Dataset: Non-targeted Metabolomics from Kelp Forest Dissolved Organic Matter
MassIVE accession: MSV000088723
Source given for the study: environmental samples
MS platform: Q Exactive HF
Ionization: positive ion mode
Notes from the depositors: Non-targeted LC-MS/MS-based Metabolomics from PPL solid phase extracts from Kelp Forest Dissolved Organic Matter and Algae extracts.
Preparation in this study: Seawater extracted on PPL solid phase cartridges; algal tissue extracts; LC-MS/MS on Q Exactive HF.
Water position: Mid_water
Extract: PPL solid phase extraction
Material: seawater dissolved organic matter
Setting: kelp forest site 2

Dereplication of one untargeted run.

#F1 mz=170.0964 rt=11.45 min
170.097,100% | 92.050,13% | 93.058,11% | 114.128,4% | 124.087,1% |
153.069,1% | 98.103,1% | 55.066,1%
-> The ion is C12H12N+. Class: Benzene and substituted derivatives.
Annotated peaks: m/z 170.097 precursor; m/z 93.058 C6H7N+•; m/z 92.050 C6H6N+ loss of C6H6

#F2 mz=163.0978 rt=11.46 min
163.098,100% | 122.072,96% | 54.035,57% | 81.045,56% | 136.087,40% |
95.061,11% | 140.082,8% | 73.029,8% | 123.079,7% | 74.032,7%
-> The ion is C8H11N4+.
Annotated peaks: m/z 163.098 precursor; m/z 136.087 C7H10N3+ loss of HCN; m/z 122.072 C6H8N3+ loss of C2H3N; m/z 95.061 C5H7N2+ loss of C3H4N2; m/z 81.045 C4H5N2+ loss of C4H6N2; m/z 54.035 C3H4N+ loss of C5H7N3

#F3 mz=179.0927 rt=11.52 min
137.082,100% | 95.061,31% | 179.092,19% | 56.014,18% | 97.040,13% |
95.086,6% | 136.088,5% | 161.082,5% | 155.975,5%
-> Best ion formula, uncertain: C8H11N4O+.
Annotated peaks: m/z 179.092 precursor; m/z 161.082 C8H9N4+ loss of H2O; m/z 137.082 C6H9N4+ loss of C2H2O; m/z 136.088 C7H10N3+ loss of HNCO; m/z 97.040 C4H5N2O+ loss of C4H6N2; m/z 95.061 C5H7N2+ loss of C3H4N2O; m/z 56.014 C2H2NO+ loss of C6H9N3

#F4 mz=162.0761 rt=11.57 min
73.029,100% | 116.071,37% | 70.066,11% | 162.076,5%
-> The ion is C6H12NO4+.
Annotated peaks: m/z 162.076 precursor; m/z 116.071 C5H10NO2+ loss of CH2O2; m/z 73.029 C3H5O2+ loss of C3H7NO2; m/z 70.066 C4H8N+ loss of C2H4O4

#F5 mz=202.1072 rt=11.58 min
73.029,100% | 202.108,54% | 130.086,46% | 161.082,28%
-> The ion is C9H16NO4+. Class: Carboxylic acids and derivatives.
Annotated peaks: m/z 202.108 precursor; m/z 161.082 C7H13O4+ loss of C2H3N; m/z 130.086 C6H12NO2+ loss of C3H4O2; m/z 73.029 C3H5O2+ loss of C6H11NO2

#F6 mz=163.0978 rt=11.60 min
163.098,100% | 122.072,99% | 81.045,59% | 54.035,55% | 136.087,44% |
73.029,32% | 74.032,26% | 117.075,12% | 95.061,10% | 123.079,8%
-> The ion is C8H11N4+.
Annotated peaks: m/z 163.098 precursor; m/z 136.087 C7H10N3+ loss of HCN; m/z 122.072 C6H8N3+ loss of C2H3N; m/z 95.061 C5H7N2+ loss of C3H4N2; m/z 81.045 C4H5N2+ loss of C4H6N2; m/z 54.035 C3H4N+ loss of C5H7N3

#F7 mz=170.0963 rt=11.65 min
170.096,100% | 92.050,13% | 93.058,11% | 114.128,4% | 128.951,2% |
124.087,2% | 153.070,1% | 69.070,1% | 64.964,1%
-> The ion is C12H12N+. Class: Benzene and substituted derivatives.
Annotated peaks: m/z 170.096 precursor; m/z 153.070 C12H9+ loss of NH3; m/z 93.058 C6H7N+•; m/z 92.050 C6H6N+ loss of C6H6

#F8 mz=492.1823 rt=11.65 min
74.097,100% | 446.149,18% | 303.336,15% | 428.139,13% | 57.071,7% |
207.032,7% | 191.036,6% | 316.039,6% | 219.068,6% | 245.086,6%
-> Unassigned.

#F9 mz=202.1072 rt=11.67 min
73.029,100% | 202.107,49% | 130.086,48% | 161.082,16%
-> The ion is C9H16NO4+. Class: Carboxylic acids and derivatives.
Annotated peaks: m/z 202.107 precursor; m/z 161.082 C7H13O4+ loss of C2H3N; m/z 130.086 C6H12NO2+ loss of C3H4O2; m/z 73.029 C3H5O2+ loss of C6H11NO2

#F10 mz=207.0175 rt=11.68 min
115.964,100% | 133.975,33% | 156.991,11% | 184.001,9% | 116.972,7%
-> Unassigned.

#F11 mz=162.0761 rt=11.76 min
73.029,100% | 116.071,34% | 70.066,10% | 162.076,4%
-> The ion is C6H12NO4+.
Annotated peaks: m/z 162.076 precursor; m/z 116.071 C5H10NO2+ loss of CH2O2; m/z 73.029 C3H5O2+ loss of C3H7NO2; m/z 70.066 C4H8N+ loss of C2H4O4

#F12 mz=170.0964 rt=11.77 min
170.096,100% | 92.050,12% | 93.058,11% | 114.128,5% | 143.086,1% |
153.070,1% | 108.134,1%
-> The ion is C12H12N+. Class: Benzene and substituted derivatives.
Annotated peaks: m/z 170.096 precursor; m/z 153.070 C12H9+ loss of NH3; m/z 143.086 C11H11+ loss of HCN; m/z 93.058 C6H7N+•; m/z 92.050 C6H6N+ loss of C6H6

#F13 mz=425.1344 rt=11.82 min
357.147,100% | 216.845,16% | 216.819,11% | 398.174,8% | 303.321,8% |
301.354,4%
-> No annotation.

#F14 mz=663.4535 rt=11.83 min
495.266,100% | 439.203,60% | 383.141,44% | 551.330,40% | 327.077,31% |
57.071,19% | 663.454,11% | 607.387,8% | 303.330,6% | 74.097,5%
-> No annotation.

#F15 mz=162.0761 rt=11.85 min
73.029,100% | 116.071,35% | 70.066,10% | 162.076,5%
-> The ion is C6H12NO4+.
Annotated peaks: m/z 162.076 precursor; m/z 116.071 C5H10NO2+ loss of CH2O2; m/z 73.029 C3H5O2+ loss of C3H7NO2; m/z 70.066 C4H8N+ loss of C2H4O4

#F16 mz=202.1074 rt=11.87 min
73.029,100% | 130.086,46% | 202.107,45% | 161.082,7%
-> The ion is C9H16NO4+. Class: Carboxylic acids and derivatives.
Annotated peaks: m/z 202.107 precursor; m/z 161.082 C7H13O4+ loss of C2H3N; m/z 130.086 C6H12NO2+ loss of C3H4O2; m/z 73.029 C3H5O2+ loss of C6H11NO2

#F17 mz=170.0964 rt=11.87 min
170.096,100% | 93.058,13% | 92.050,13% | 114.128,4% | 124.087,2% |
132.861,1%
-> The ion is C12H12N+. Class: Benzene and substituted derivatives.
Annotated peaks: m/z 170.096 precursor; m/z 93.058 C6H7N+•; m/z 92.050 C6H6N+ loss of C6H6

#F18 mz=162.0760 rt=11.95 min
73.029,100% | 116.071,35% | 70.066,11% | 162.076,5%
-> The ion is C6H12NO4+.
Annotated peaks: m/z 162.076 precursor; m/z 116.071 C5H10NO2+ loss of CH2O2; m/z 73.029 C3H5O2+ loss of C3H7NO2; m/z 70.066 C4H8N+ loss of C2H4O4

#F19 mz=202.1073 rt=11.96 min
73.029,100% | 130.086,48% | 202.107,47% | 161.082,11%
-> The ion is C9H16NO4+.
Annotated peaks: m/z 202.107 precursor; m/z 161.082 C7H13O4+ loss of C2H3N; m/z 130.086 C6H12NO2+ loss of C3H4O2; m/z 73.029 C3H5O2+ loss of C6H11NO2

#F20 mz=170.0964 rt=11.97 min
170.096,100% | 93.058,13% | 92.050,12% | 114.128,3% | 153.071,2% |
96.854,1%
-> The ion is C12H12N+.
Annotated peaks: m/z 170.096 precursor; m/z 153.071 C12H9+ loss of NH3; m/z 93.058 C6H7N+•; m/z 92.050 C6H6N+ loss of C6H6
